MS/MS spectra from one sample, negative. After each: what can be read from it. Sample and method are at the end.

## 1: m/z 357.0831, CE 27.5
mz:177.0194 int:100 (C9H5O4-)
mz:357.0822 int:55 (C15H17O10- (precursor))
mz:195.0300 int:47 (C9H7O5-)
mz:123.0453 int:26 (C7H7O2-)
mz:151.0401 int:20 (C8H7O3-)
mz:133.0296 int:15 (C8H5O2-)
mz:59.0139 int:12 (C2H3O2-)
mz:165.0194 int:8 (C8H5O4-)
mz:71.0138 int:7 (C3H3O2-)
mz:137.0244 int:6 (C7H5O3-)
mz:149.0243 int:5 (C8H5O3-)
mz:89.0246 int:4 (C3H5O3-)
mz:195.0661 int:4 (C10H11O4-)
mz:178.0225 int:4
mz:121.0298 int:3
Assignment: The ion is C15H17O10-.

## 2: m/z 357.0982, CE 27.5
mz:342.0745 int:100 (C18H14O7-•)
mz:357.0981 int:80 (C19H17O7- (precursor))
mz:299.0563 int:73 (C16H11O6-)
mz:327.0510 int:65 (C17H11O7-)
mz:269.0455 int:35 (C15H9O5-)
mz:283.0615 int:21
mz:327.0876 int:17
mz:177.0194 int:12
mz:343.0779 int:9
mz:281.0462 int:9 (C16H9O5-)
mz:328.0547 int:6
mz:300.0598 int:6
mz:297.0406 int:6 (C16H9O6-)
mz:285.2072 int:6
mz:297.0771 int:5
mz:151.0403 int:4 (C8H7O3-)
mz:309.0413 int:4
mz:270.0502 int:3
Assignment: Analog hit: Velutin | COc1cc(O)c2c(=O)cc(-c3ccc(O)c(OC)c3)oc2c1 | [M-H]- | delta +44.0262 | +C2H4O. 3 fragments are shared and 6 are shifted. So [M-H]- of C19H18O7. Treat the relationship as a lead only. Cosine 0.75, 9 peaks.

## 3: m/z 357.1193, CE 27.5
mz:195.0663 int:100 (C10H11O4-)
mz:151.0766 int:28 (C9H11O2-)
mz:237.0769 int:11 (C12H13O5-)
mz:125.0246 int:8 (C6H5O3-)
mz:111.0452 int:6 (C6H7O2-)
mz:81.0346 int:6 (C5H5O-)
mz:196.0696 int:5
mz:109.0661 int:4 (C7H9O-)
Assignment: Level 3: related to the [M-H]- ion of Phloracetophenone 4'-O-glucoside, CC(=O)c1c(O)cc(OC2OC(CO)C(O)C(O)C2O)cc1O, with +C2H4 (+28.0313 Da). (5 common, 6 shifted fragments) So [M-H]- of C16H22O9. The formula is firmer than the structure.

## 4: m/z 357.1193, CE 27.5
mz:180.0430 int:100 (C9H8O4-•)
mz:195.0663 int:94 (C10H11O4-)
mz:357.1191 int:15 (C16H21O9- (precursor))
mz:139.0403 int:9 (C7H7O3-)
mz:196.0695 int:6
mz:181.0463 int:5
Assignment: Likely formula C16H22O9 ([M-H]-, ion C16H21O9-). Class: Organooxygen compounds.

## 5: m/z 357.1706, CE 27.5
mz:357.1709 int:100 (C21H25O5- (precursor))
mz:245.1186 int:18 (C15H17O3-)
mz:248.0691 int:17 (C13H12O5-•)
mz:111.0454 int:11 (C6H7O2-)
mz:123.0816 int:7 (C8H11O-)
mz:287.1290 int:7 (C17H19O4-)
mz:313.1808 int:5 (C20H25O3-)
mz:193.0870 int:4 (C11H13O3-)
mz:221.0824 int:3 (C12H13O4-)
mz:249.0744 int:3
mz:201.1287 int:3 (C14H17O-)
mz:179.1080 int:2 (C11H15O2-)
mz:261.0767 int:2 (C14H13O5-)
mz:243.1391 int:2 (C16H19O2-)
mz:329.1755 int:2 (C20H25O4-)
mz:189.0922 int:2 (C12H13O2-)
mz:177.0922 int:2 (C11H13O2-)
mz:246.1225 int:2
Assignment: Likely formula C21H26O5 ([M-H]-, ion C21H25O5-).

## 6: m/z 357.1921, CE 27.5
mz:125.0973 int:100 (C8H13O-)
mz:225.1133 int:71 (C12H17O4-)
mz:339.1812 int:52 (C18H27O6-)
mz:357.1915 int:33 (C18H29O7- (precursor))
mz:187.0977 int:30 (C9H15O4-)
mz:207.1028 int:25 (C12H15O3-)
mz:181.1234 int:19 (C11H17O2-)
mz:97.0659 int:17 (C6H9O-)
mz:131.0719 int:9 (C6H11O3-)
mz:123.0818 int:8 (C8H11O-)
mz:108.0219 int:7
mz:59.0139 int:7 (C2H3O2-)
mz:123.0088 int:6
mz:340.1847 int:6
mz:57.0345 int:5 (C3H5O-)
mz:163.1131 int:5 (C11H15O-)
mz:295.1913 int:5 (C17H27O4-)
mz:169.0871 int:5 (C9H13O3-)
Assignment: Likely formula C18H30O7 ([M-H]-, ion C18H29O7-).
Candidates for C18H30O7 [M-H]-, with the chance of each: 9-[(8-carboxyoctanoyl)oxy]-9-oxononanoic acid, O=C(O)CCCCCCCC(=O)OC(=O)CCCCCCCC(=O)O 0.31 | none of these 0.69

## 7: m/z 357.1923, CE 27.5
mz:357.1919 int:100 (C18H29O7- (precursor))
mz:125.0973 int:73 (C8H13O-)
mz:187.0977 int:36 (C9H15O4-)
mz:97.0659 int:15 (C6H9O-)
mz:161.0247 int:15 (C9H5O3-)
mz:173.1183 int:9 (C9H17O3-)
mz:59.0139 int:8 (C2H3O2-)
mz:169.0869 int:8 (C9H13O3-)
mz:121.0296 int:7 (C7H5O2-)
mz:111.0452 int:7 (C6H7O2-)
mz:139.0764 int:7 (C8H11O2-)
mz:123.0816 int:7 (C8H11O-)
mz:339.1815 int:7 (C18H27O6-)
mz:225.1142 int:6 (C12H17O4-)
mz:99.0088 int:6 (C4H3O3-)
mz:57.0345 int:5 (C3H5O-)
mz:133.0294 int:5 (C8H5O2-)
mz:135.0451 int:5 (C8H7O2-)
Assignment: Likely formula C18H30O7 ([M-H]-, ion C18H29O7-).
Candidates for C18H30O7 [M-H]-, with the chance of each: 9-[(8-carboxyoctanoyl)oxy]-9-oxononanoic acid, O=C(O)CCCCCCCC(=O)OC(=O)CCCCCCCC(=O)O 0.18 | none of these 0.82

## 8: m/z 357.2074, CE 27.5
mz:357.2073 int:100 (C22H29O4- (precursor))
mz:289.1447 int:49 (C17H21O4-)
mz:245.1548 int:24 (C16H21O2-)
mz:111.0452 int:14 (C6H7O2-)
mz:79.0553 int:11 (C6H7-)
mz:313.2177 int:8 (C21H29O2-)
mz:290.1487 int:5
mz:175.1128 int:5 (C12H15O-)
mz:207.0665 int:3 (C11H11O4-)
mz:87.0453 int:3 (C4H7O2-)
mz:107.0505 int:2 (C7H7O-)
mz:246.1585 int:2
mz:219.1025 int:2
mz:179.1077 int:1
Assignment: The ion is C22H29O4-.

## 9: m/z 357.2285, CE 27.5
mz:357.2282 int:100 (C19H33O6- (precursor))
mz:139.1131 int:70 (C9H15O-)
mz:173.1184 int:43 (C9H17O3-)
mz:183.1028 int:23 (C10H15O3-)
mz:201.1133 int:20 (C10H17O4-)
mz:339.2176 int:9
mz:295.2282 int:8
mz:57.0345 int:7
mz:111.0818 int:5
mz:140.1159 int:3
mz:215.1287 int:3
mz:277.2531 int:3
mz:153.1281 int:2 (C10H17O-)
mz:155.1078 int:2 (C9H15O2-)
mz:197.1181 int:2
mz:159.1026 int:2
mz:174.1219 int:2
mz:339.2547 int:2
Assignment: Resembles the [M-H]- spectrum of Cyclohexane-1,2-dicarboxylic mono carboxyisooctyl ester (CC(CCCOC(=O)C1CCCCC1C(=O)O)CCCC(=O)O, m/z 327.1813); the precursor differs by +C2H6. 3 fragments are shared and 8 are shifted. Formula C19H34O6, [M-H]-. The formula is firmer than the structure. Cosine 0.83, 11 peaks.

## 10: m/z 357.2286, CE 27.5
mz:313.2387 int:100 (C18H33O4-)
mz:357.2284 int:46 (C19H33O6- (precursor))
mz:295.2279 int:17 (C18H31O3-)
mz:171.1029 int:11 (C9H15O3-)
mz:314.2423 int:9
mz:155.1082 int:5 (C9H15O2-)
Assignment: Formula C19H34O6 ([M-H]-), rings plus double bonds: 3. No structure assigned.

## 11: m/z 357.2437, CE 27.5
mz:357.2435 int:100 (C23H33O3- (precursor))
mz:179.0714 int:55 (C10H11O3-)
mz:221.1183 int:36 (C13H17O3-)
mz:135.0817 int:24 (C9H11O-)
mz:177.1285 int:11 (C12H17O-)
mz:342.1107 int:8
mz:207.1028 int:5 (C12H15O3-)
mz:192.0792 int:5
mz:180.0745 int:4
mz:177.0557 int:3 (C10H9O3-)
mz:166.0637 int:3
mz:206.0945 int:2
mz:245.1175 int:2
mz:55.0188 int:2
mz:222.1217 int:2
Assignment: Likely formula C23H34O3 ([M-H]-, ion C23H33O3-).

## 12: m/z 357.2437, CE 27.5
mz:357.2437 int:100 (C23H33O3- (precursor))
mz:179.0715 int:94 (C10H11O3-)
mz:135.0817 int:38 (C9H11O-)
mz:221.1184 int:20 (C13H17O3-)
mz:192.0795 int:15 (C11H12O3-•)
mz:177.0558 int:9 (C10H9O3-)
mz:180.0750 int:5
mz:177.1284 int:5 (C12H17O-)
mz:166.0638 int:4
mz:245.1181 int:3
Assignment: Likely formula C23H34O3 ([M-H]-, ion C23H33O3-). Class: Prenol lipids.

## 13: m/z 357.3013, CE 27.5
mz:357.3011 int:100 (C21H41O4- (precursor))
mz:72.9931 int:44 (C2HO3-)
mz:75.0088 int:13 (C2H3O3-)
mz:281.2847 int:2 (C19H37O-)
mz:311.2962 int:1
Assignment: Likely formula C21H42O4 ([M-H]-, ion C21H41O4-).
Candidates for C21H42O4 [M-H]-, with the chance of each: CCCCCCCCCCCCCCCCCCC(O)C(O)C(=O)O (in silico) 0.09 | CC(C)CCCC(C)CCCC(C)CCCC(C)C(O)C(O)C(=O)O (in silico) 0.06 | none of these 0.85

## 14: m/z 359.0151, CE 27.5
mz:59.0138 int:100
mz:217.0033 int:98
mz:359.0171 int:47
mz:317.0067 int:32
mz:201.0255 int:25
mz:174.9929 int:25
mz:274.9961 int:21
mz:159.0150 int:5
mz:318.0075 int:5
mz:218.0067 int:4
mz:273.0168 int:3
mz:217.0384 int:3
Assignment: Unassigned.

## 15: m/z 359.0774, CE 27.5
mz:359.0776 int:100 (C18H15O8- (precursor))
mz:288.0273 int:11 (C14H8O7-•)
mz:313.0726 int:7 (C17H13O6-)
mz:75.0088 int:6 (C2H3O3-)
mz:328.9944 int:6
mz:341.0660 int:5 (C18H13O7-)
mz:275.0918 int:5
mz:344.0171 int:4
mz:313.9701 int:3
mz:111.0451 int:3 (C6H7O2-)
mz:285.0760 int:3
mz:259.0251 int:2 (C13H7O6-)
mz:169.0152 int:2 (C7H5O5-)
mz:244.0370 int:2
mz:269.0803 int:2
mz:315.1246 int:2
mz:149.0608 int:2 (C9H9O2-)
mz:315.0141 int:2
Assignment: The ion is C18H15O8-.

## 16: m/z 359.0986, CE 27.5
mz:197.0456 int:100 (C9H9O5-)
mz:138.0324 int:48 (C7H6O3-•)
mz:123.0090 int:40
mz:182.0222 int:37 (C8H6O5-•)
mz:153.0558 int:18 (C8H9O3-)
mz:166.9988 int:13
mz:198.0489 int:5
Assignment: Likely formula C15H20O10 ([M-H]-, ion C15H19O10-). Class: Tannins.

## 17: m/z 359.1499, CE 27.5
mz:164.0480 int:100 (C9H8O3-•)
mz:179.0714 int:88 (C10H11O3-)
mz:163.0402 int:40 (C9H7O3-)
mz:135.0454 int:16 (C8H7O2-)
mz:178.0637 int:16 (C10H10O3-•)
mz:359.1499 int:6 (C20H23O6- (precursor))
mz:149.0245 int:6 (C8H5O3-)
mz:165.0515 int:4
mz:180.0749 int:4
Assignment: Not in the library, but it fragments like Hexahydrocurcumin (COc1cc(CCC(=O)CC(O)CCc2ccc(O)c(OC)c2)ccc1O) offset by -14.0157 = -CH2. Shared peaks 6, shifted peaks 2. So [M-H]- of C20H24O6. Reads as one CH2 fewer (demethylated form or lower homolog). The scaffold is a hypothesis. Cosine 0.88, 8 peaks.

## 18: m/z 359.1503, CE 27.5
mz:164.0480 int:100 (C9H8O3-•)
mz:179.0716 int:93 (C10H11O3-)
mz:163.0402 int:33 (C9H7O3-)
mz:178.0639 int:19 (C10H10O3-•)
mz:135.0452 int:17 (C8H7O2-)
mz:149.0246 int:9 (C8H5O3-)
mz:97.0660 int:9
mz:143.1077 int:7
mz:359.1515 int:6 (C20H23O6- (precursor))
mz:165.0506 int:4
mz:59.0135 int:3
mz:111.0817 int:3
mz:180.0750 int:3
Assignment: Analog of Hexahydrocurcumin (COc1cc(CCC(=O)CC(O)CCc2ccc(O)c(OC)c2)ccc1O); mass difference -14.0157, -CH2. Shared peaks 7, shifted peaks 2. That gives C20H24O6 ([M-H]-). Probably one CH2 fewer (demethylated form or lower homolog); the site is not known. The link is tentative. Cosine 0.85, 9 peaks.

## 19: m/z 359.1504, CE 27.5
mz:149.0245 int:100 (C8H5O3-)
mz:359.1503 int:34 (C20H23O6- (precursor))
mz:164.0480 int:26 (C9H8O3-•)
mz:344.1264 int:21
mz:121.0297 int:11 (C7H5O2-)
mz:193.0869 int:5
mz:182.0583 int:4
mz:197.0820 int:4
Assignment: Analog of 4-[2-(2,6-dimethoxy-4-prop-2-enylphenoxy)-1-hydroxypropyl]-2-methoxyphenol (C=CCc1cc(OC)c(OC(C)C(O)c2ccc(O)c(OC)c2)c(OC)c1); mass difference -14.0157, -CH2. (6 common, 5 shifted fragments) Formula C20H24O6, [M-H]-. The formula is firmer than the structure.

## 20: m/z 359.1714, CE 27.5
mz:59.0138 int:100 (C2H3O2-)
mz:71.0138 int:64 (C3H3O2-)
mz:181.1236 int:62 (C11H17O2-)
mz:89.0245 int:53 (C3H5O3-)
mz:179.1079 int:47 (C11H15O2-)
mz:129.0196 int:46 (C5H5O4-)
mz:101.0246 int:27 (C4H5O3-)
mz:359.1687 int:22 (C17H27O8- (precursor))
mz:119.0349 int:19 (C4H7O4-)
mz:85.0294 int:18 (C4H5O2-)
mz:113.0247 int:17 (C5H5O3-)
mz:149.0241 int:16 (C8H5O3-)
mz:99.0088 int:15 (C4H3O3-)
mz:179.0356 int:12 (C9H7O4-)
mz:135.0450 int:8 (C8H7O2-)
mz:299.1862 int:7
mz:57.0344 int:7 (C3H5O-)
mz:138.0331 int:6
Assignment: Likely formula C17H28O8 ([M-H]-, ion C17H27O8-).

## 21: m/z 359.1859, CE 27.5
mz:359.1864 int:100 (C21H27O5- (precursor))
mz:208.0741 int:36 (C11H12O4-•)
mz:205.1233 int:19 (C13H17O2-)
mz:166.0272 int:19 (C8H6O4-•)
mz:111.0452 int:17 (C6H7O2-)
mz:165.0192 int:9 (C8H5O4-)
mz:207.0662 int:8 (C11H11O4-)
mz:109.0660 int:6 (C7H9O-)
mz:138.0322 int:5 (C7H6O3-•)
mz:247.1338 int:4 (C15H19O3-)
mz:209.0802 int:4
mz:247.0974 int:4 (C14H15O4-)
mz:203.1442 int:3 (C14H19O-)
mz:289.1449 int:2 (C17H21O4-)
mz:315.1960 int:2 (C20H27O3-)
mz:179.1079 int:2 (C11H15O2-)
mz:85.0658 int:2 (C5H9O-)
mz:153.0558 int:2 (C8H9O3-)
Assignment: Likely formula C21H28O5 ([M-H]-, ion C21H27O5-).

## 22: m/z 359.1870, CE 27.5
mz:359.1865 int:100 (C21H27O5- (precursor))
mz:209.0820 int:23 (C11H13O4-)
mz:291.1241 int:15 (C16H19O5-)
mz:249.1133 int:10 (C14H17O4-)
mz:221.0820 int:9 (C12H13O4-)
mz:273.1134 int:9 (C16H17O4-)
mz:183.0663 int:9 (C9H11O4-)
mz:111.0453 int:8 (C6H7O2-)
mz:341.1761 int:7 (C21H25O4-)
mz:181.0508 int:5 (C9H9O4-)
mz:85.0659 int:5 (C5H9O-)
mz:231.1030 int:5 (C14H15O3-)
mz:248.1060 int:4 (C14H16O4-•)
mz:224.0689 int:4 (C11H12O5-•)
mz:209.0487 int:3
mz:247.1345 int:3 (C15H19O3-)
mz:179.0711 int:3 (C10H11O3-)
mz:205.0502 int:3 (C11H9O4-)
Assignment: Likely formula C21H28O5 ([M-H]-, ion C21H27O5-).

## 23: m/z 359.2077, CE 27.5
mz:71.0139 int:100 (C3H3O2-)
mz:101.0245 int:94 (C4H5O3-)
mz:59.0138 int:77 (C2H3O2-)
mz:85.0296 int:49 (C4H5O2-)
mz:113.0246 int:43 (C5H5O3-)
mz:73.0296 int:33 (C3H5O2-)
mz:89.0246 int:31 (C3H5O3-)
mz:359.2076 int:31 (C18H31O7- (precursor))
mz:161.0457 int:27 (C6H9O5-)
mz:83.0139 int:18 (C4H3O2-)
mz:119.0352 int:15 (C4H7O4-)
mz:125.0246 int:14 (C6H5O3-)
mz:169.0144 int:14 (C7H5O5-)
mz:99.0088 int:13 (C4H3O3-)
mz:108.0220 int:10 (C6H4O2-•)
mz:55.0189 int:10 (C3H3O-)
mz:159.0300 int:8 (C6H7O5-)
mz:123.0454 int:8 (C7H7O2-)
Assignment: Likely formula C18H32O7 ([M-H]-, ion C18H31O7-).

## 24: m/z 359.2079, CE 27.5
mz:359.2077 int:100 (C18H31O7- (precursor))
mz:173.1183 int:71 (C9H17O3-)
mz:143.0715 int:61 (C7H11O3-)
mz:149.0609 int:46 (C9H9O2-)
mz:141.0924 int:39 (C8H13O2-)
mz:59.0138 int:36 (C2H3O2-)
mz:299.1863 int:25 (C16H27O5-)
mz:341.1965 int:15 (C18H29O6-)
mz:125.0608 int:10 (C7H9O2-)
mz:328.9938 int:9
mz:297.2076 int:8 (C17H29O4-)
mz:344.0162 int:8
mz:279.1957 int:6
mz:97.0658 int:6 (C6H9O-)
mz:313.9718 int:5
mz:123.0813 int:4 (C8H11O-)
mz:127.1127 int:3 (C8H15O-)
mz:148.0527 int:3
Assignment: The ion is C18H31O7-.

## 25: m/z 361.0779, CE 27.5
mz:249.0616 int:100 (C9H13O8-)
mz:111.0089 int:60 (C5H3O3-)
mz:67.0190 int:32 (C4H3O-)
mz:361.0776 int:31 (C14H17O11- (precursor))
mz:113.0246 int:22 (C5H5O3-)
mz:59.0139 int:20 (C2H3O2-)
mz:71.0139 int:18 (C3H3O2-)
mz:85.0296 int:18 (C4H5O2-)
mz:75.0088 int:15 (C2H3O3-)
mz:99.0088 int:8 (C4H3O3-)
mz:87.0088 int:6 (C3H3O3-)
mz:231.0515 int:6 (C9H11O7-)
mz:72.9931 int:5 (C2HO3-)
mz:117.0196 int:5 (C4H5O4-)
mz:250.0642 int:5
mz:95.0138 int:4 (C5H3O2-)
mz:89.0244 int:4
Assignment: The ion is C14H17O11-. Class: Organooxygen compounds.

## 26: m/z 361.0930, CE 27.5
mz:361.0927 int:100 (C18H17O8- (precursor))
mz:315.0876 int:77 (C17H15O6-)
mz:343.0825 int:54 (C18H15O7-)
mz:253.0872 int:38 (C16H13O3-)
mz:237.0921 int:36 (C16H13O2-)
mz:281.0820 int:21 (C17H13O4-)
mz:137.0609 int:21 (C8H9O2-)
mz:72.9931 int:20 (C2HO3-)
mz:219.0819 int:19 (C16H11O-)
mz:225.0925 int:11 (C15H13O2-)
mz:235.0763 int:11 (C16H11O2-)
mz:207.0822 int:11 (C15H11O-)
mz:263.0715 int:11 (C17H11O3-)
mz:299.0925 int:10 (C17H15O5-)
mz:297.0760 int:9
mz:316.0908 int:8
mz:193.0658 int:7 (C14H9O-)
mz:325.0722 int:7 (C18H13O6-)
Assignment: The ion is C18H17O8-.

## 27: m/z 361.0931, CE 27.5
mz:209.0820 int:100 (C11H13O4-)
mz:165.0922 int:18 (C10H13O2-)
mz:139.0403 int:7 (C7H7O3-)
mz:210.0853 int:6
mz:95.0503 int:3
Assignment: The ion is C18H17O8-. Class: Depsides and depsidones.

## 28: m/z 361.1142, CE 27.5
mz:123.0089 int:100
mz:138.0324 int:82 (C7H6O3-•)
mz:59.0138 int:52 (C2H3O2-)
mz:301.0930 int:31 (C13H17O8-)
mz:139.0402 int:30 (C7H7O3-)
mz:161.0453 int:20 (C6H9O5-)
mz:111.0086 int:19 (C5H3O3-)
mz:71.0137 int:17 (C3H3O2-)
mz:249.0615 int:17 (C9H13O8-)
mz:85.0295 int:13 (C4H5O2-)
mz:113.0247 int:10 (C5H5O3-)
mz:181.0507 int:9 (C9H9O4-)
mz:101.0245 int:9 (C4H5O3-)
mz:124.0175 int:8
mz:217.0034 int:8
mz:67.0191 int:7 (C4H3O-)
mz:75.0088 int:6 (C2H3O3-)
mz:193.0509 int:5 (C10H9O4-)
Assignment: The ion is C15H21O10-. Class: Organooxygen compounds.

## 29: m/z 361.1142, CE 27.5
mz:169.0144 int:100 (C7H5O5-)
mz:199.0614 int:65 (C9H11O5-)
mz:184.0378 int:60 (C8H8O5-•)
mz:153.9909 int:24
mz:170.0175 int:4
mz:200.0649 int:3
Assignment: The ion is C15H21O10-. Class: Organooxygen compounds.

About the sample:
Species named by the depositors: Callistemon rigidus
Acquired on: Q Exactive
Study: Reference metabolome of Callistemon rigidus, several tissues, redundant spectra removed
